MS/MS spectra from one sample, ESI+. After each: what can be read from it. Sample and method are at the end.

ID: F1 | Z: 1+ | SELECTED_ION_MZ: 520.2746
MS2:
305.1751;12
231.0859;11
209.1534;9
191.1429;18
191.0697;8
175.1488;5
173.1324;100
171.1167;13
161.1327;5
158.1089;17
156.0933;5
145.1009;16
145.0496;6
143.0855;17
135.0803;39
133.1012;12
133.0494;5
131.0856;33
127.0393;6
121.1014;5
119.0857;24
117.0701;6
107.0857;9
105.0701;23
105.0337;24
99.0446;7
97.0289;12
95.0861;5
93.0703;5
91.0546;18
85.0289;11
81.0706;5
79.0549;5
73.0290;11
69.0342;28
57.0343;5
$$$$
Likely formula C24H38O11 ([M+NH4]+, ion C24H42NO11+). Confidence 0.99. Collision energy 27.5.
Peak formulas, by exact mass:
57.0343 C3H5O+
69.0342 C4H5O+
73.0290 C3H5O2+
79.0549 C6H7+
81.0706 C6H9+
85.0289 C4H5O2+
91.0546 C7H7+
93.0703 C7H9+
95.0861 C7H11+
97.0289 C5H5O2+
99.0446 C5H7O2+
105.0337 C7H5O+
105.0701 C8H9+
107.0857 C8H11+
117.0701 C9H9+
119.0857 C9H11+
121.1014 C9H13+
127.0393 C6H7O3+
131.0856 C10H11+
133.0494 C5H9O4+
133.1012 C10H13+
135.0803 C9H11O+
143.0855 C11H11+
145.0496 C6H9O4+
145.1009 C11H13+
158.1089 C12H14+•
161.1327 C12H17+
171.1167 C13H15+
173.1324 C13H17+
175.1488 C13H19+
191.0697 C11H11O3+
191.1429 C13H19O+
209.1534 C13H21O2+
231.0859 C10H15O6+

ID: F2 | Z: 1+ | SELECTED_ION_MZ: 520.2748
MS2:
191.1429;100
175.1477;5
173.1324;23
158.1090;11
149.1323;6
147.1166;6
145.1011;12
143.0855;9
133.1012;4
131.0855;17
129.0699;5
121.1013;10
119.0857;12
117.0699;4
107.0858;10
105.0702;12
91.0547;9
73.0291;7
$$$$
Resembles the [M+NH4]+ spectrum of a known compound (CC(C=CC1(O)C(C)CC(=O)CC1(C)C)OC1OC(COC2OCC(O)C(O)C2O)C(O)C(O)C1O, m/z 538.2858); the precursor differs by -H2O. That gives C24H42NO11+. The scaffold is a hypothesis. Collision energy 27.5.
Peak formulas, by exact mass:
91.0547 C7H7+
105.0702 C8H9+
107.0858 C8H11+
117.0699 C9H9+
119.0857 C9H11+
121.1013 C9H13+
129.0699 C10H9+
131.0855 C10H11+
133.1012 C10H13+
143.0855 C11H11+
147.1166 C11H15+
149.1323 C11H17+
158.1090 C12H14+•
173.1324 C13H17+
191.1429 C13H19O+

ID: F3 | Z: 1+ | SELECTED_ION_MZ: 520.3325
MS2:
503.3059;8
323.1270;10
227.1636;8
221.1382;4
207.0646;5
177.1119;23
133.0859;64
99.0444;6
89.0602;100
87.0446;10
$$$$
Level 3: C22H46O12 | [M+NH4]+ | undecaethylene glycol or isomer | OCCOCCOCCOCCOCCOCCOCCOCCOCCOCCOCCO. Compound class: Organic oxygen compounds / Organooxygen compounds. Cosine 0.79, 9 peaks. Collision energy 27.5.
Peak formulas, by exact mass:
87.0446 C4H7O2+
89.0602 C4H9O2+
133.0859 C6H13O3+
177.1119 C8H17O4+
221.1382 C10H21O5+
503.3059 C22H47O12+ loss of NH3

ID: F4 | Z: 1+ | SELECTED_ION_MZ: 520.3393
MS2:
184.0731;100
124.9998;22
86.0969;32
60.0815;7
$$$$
Level 3: LPC 18:2 | C26H50NO7P | [M+H]+. Collision energy 27.5.
Peak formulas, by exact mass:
60.0815 C3H10N+
86.0969 C5H12N+
124.9998 C2H6O4P+
184.0731 C5H15NO4P+

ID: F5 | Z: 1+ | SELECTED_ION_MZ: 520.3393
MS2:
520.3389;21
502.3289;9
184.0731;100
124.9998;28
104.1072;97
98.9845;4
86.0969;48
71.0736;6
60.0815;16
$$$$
lysophosphatidylcholine; LPC 18:2; C26H50NO7P; [M+H]+. Collision energy 27.5.
Peak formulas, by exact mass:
60.0815 C3H10N+
86.0969 C5H12N+
98.9845 H4O4P+
104.1072 C5H14NO+
124.9998 C2H6O4P+
184.0731 C5H15NO4P+
502.3289 C26H49NO6P+ loss of H2O
520.3389 C26H51NO7P+ (precursor)

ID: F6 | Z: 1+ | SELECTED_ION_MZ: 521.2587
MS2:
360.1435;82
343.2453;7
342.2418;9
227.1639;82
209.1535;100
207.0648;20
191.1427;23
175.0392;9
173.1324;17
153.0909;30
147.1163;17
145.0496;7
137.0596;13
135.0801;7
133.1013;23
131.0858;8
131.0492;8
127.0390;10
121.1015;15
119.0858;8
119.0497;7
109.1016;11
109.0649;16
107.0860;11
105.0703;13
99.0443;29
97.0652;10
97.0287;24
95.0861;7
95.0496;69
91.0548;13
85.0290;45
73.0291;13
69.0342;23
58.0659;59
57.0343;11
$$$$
Likely formula C24H40O12 ([M+H]+, ion C24H41O12+). Confidence 0.94. Collision energy 27.5.
Peak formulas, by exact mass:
57.0343 C3H5O+
69.0342 C4H5O+
73.0291 C3H5O2+
85.0290 C4H5O2+
91.0548 C7H7+
95.0496 C6H7O+
95.0861 C7H11+
97.0287 C5H5O2+
97.0652 C6H9O+
99.0443 C5H7O2+
105.0703 C8H9+
107.0860 C8H11+
109.0649 C7H9O+
109.1016 C8H13+
119.0497 C8H7O+
119.0858 C9H11+
121.1015 C9H13+
127.0390 C6H7O3+
131.0492 C9H7O+
131.0858 C10H11+
133.1013 C10H13+
135.0801 C9H11O+
137.0596 C8H9O2+
145.0496 C6H9O4+
147.1163 C11H15+
153.0909 C9H13O2+
173.1324 C13H17+
175.0392 C10H7O3+
191.1427 C13H19O+
207.0648 C11H11O4+
209.1535 C13H21O2+
227.1639 C13H23O3+
360.1435 C16H24O9+•

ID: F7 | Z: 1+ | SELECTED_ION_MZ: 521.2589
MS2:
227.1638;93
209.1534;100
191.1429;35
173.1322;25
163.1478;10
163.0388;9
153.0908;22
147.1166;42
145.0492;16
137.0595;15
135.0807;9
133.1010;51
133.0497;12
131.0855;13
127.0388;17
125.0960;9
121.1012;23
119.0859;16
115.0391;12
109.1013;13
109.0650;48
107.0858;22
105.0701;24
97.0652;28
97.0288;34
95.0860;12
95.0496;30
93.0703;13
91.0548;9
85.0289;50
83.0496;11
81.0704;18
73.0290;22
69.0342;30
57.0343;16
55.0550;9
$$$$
The ion is C24H41O12+. Confidence 1.00. Collision energy 27.5.
Peak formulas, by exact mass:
55.0550 C4H7+
57.0343 C3H5O+
69.0342 C4H5O+
73.0290 C3H5O2+
81.0704 C6H9+
83.0496 C5H7O+
85.0289 C4H5O2+
91.0548 C7H7+
93.0703 C7H9+
95.0496 C6H7O+
95.0860 C7H11+
97.0288 C5H5O2+
97.0652 C6H9O+
105.0701 C8H9+
107.0858 C8H11+
109.0650 C7H9O+
109.1013 C8H13+
115.0391 C5H7O3+
119.0859 C9H11+
121.1012 C9H13+
125.0960 C8H13O+
127.0388 C6H7O3+
131.0855 C10H11+
133.0497 C5H9O4+
133.1010 C10H13+
135.0807 C9H11O+
137.0595 C8H9O2+
145.0492 C6H9O4+
147.1166 C11H15+
153.0908 C9H13O2+
163.0388 C9H7O3+
163.1478 C12H19+
173.1322 C13H17+
191.1429 C13H19O+
209.1534 C13H21O2+
227.1638 C13H23O3+

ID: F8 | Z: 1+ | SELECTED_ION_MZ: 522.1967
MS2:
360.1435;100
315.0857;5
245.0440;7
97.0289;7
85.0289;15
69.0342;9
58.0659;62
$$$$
Likely formula C25H31NO11 ([M+H]+, ion C25H32NO11+). Confidence 0.92. Collision energy 27.5.
Peak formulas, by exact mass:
58.0659 C3H8N+
69.0342 C4H5O+
85.0289 C4H5O2+
97.0289 C5H5O2+
245.0440 C13H9O5+
315.0857 C17H15O6+
360.1435 C19H22NO6+

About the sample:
Source given for the study: Aconitum carmichaelii
MS platform: Q Exactive
Data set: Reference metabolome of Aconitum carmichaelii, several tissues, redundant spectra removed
